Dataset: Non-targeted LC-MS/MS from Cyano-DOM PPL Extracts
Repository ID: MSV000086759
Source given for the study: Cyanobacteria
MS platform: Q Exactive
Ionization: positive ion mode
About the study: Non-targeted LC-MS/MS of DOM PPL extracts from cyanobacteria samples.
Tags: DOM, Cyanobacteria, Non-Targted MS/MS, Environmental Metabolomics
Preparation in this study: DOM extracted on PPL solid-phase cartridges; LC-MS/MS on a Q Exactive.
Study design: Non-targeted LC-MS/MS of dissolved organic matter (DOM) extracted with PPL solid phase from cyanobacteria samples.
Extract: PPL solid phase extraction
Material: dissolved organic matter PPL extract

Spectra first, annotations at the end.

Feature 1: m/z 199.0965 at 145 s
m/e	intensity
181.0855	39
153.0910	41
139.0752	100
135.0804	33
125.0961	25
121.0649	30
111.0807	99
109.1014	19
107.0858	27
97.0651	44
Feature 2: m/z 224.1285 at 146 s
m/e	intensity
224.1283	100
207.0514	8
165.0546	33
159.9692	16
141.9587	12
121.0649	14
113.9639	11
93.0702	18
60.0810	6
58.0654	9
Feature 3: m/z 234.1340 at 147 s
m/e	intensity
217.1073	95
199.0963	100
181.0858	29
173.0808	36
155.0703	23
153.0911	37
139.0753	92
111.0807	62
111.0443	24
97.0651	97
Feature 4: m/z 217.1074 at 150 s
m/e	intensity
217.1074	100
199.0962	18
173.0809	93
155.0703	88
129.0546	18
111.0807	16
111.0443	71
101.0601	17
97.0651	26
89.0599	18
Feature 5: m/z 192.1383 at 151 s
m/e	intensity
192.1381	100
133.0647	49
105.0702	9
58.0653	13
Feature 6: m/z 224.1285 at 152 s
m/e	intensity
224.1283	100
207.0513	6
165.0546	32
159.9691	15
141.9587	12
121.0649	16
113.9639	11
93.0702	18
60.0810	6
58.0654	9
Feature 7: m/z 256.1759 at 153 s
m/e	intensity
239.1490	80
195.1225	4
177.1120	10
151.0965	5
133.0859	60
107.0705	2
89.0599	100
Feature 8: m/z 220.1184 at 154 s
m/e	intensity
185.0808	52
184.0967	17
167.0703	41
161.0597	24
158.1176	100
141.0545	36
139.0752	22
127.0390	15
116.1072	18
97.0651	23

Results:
1 (199.0965): Level 3: related to the [M+H]+ ion of Hydroxyphenyllactic acid, O=C(O)C(O)Cc1ccc(O)cc1, with +CH4 (+16.0313 Da). Ion C10H15O4+, neutral C10H14O4. The formula is firmer than the structure. Possibly an in-source product of 3.
2 (224.1285): Ion formula C12H18NO3+; adduct and structure open.
3 (234.1340): Main product ions: 217.1073 C10H17O5+, 199.0963 C10H15O4+, 153.0911 C9H13O2+, 139.0753 C8H11O2+, 111.0807 C7H11O+, 97.0651 C6H9O+. C10H20NO5+; most likely C10H16O5 as [M+NH4]+. No structure assigned. Estimated probability 0.99.
4 (217.1074): Main product ions: 173.0809 C8H13O4+, 155.0703 C8H11O3+. Ion formula C10H17O5+; adduct and structure open. Estimated probability 0.99.
5 (192.1383): Ion formula C12H18NO+; adduct and structure open.
Candidates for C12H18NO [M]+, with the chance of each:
  0.30 (4-acetylphenyl)methyl-trimethylazanium, CC(=O)c1ccc(C[N+](C)(C)C)cc1
  0.70 something else
6 (224.1285): Fragments: 165.0546 C9H9O3+, 93.0702 C7H9+. Ion formula C12H18NO3+; adduct and structure open. Estimated probability 1.00.
7 (256.1759): Peaks explained: 239.1490 C10H23O6+, 177.1120 C8H17O4+, 133.0859 C6H13O3+, 89.0599 C4H9O2+. C10H22O6, seen as [M+NH4]+; assigned to pentaethylene glycol, OCCOCCOCCOCCOCCO. Likely class: Organooxygen compounds. Estimated probability 0.91.
Candidates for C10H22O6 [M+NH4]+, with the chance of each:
  0.91 pentaethylene glycol, OCCOCCOCCOCCOCCO
  0.09 something else
8 (220.1184): Ion formula C9H18NO5+; adduct and structure open.
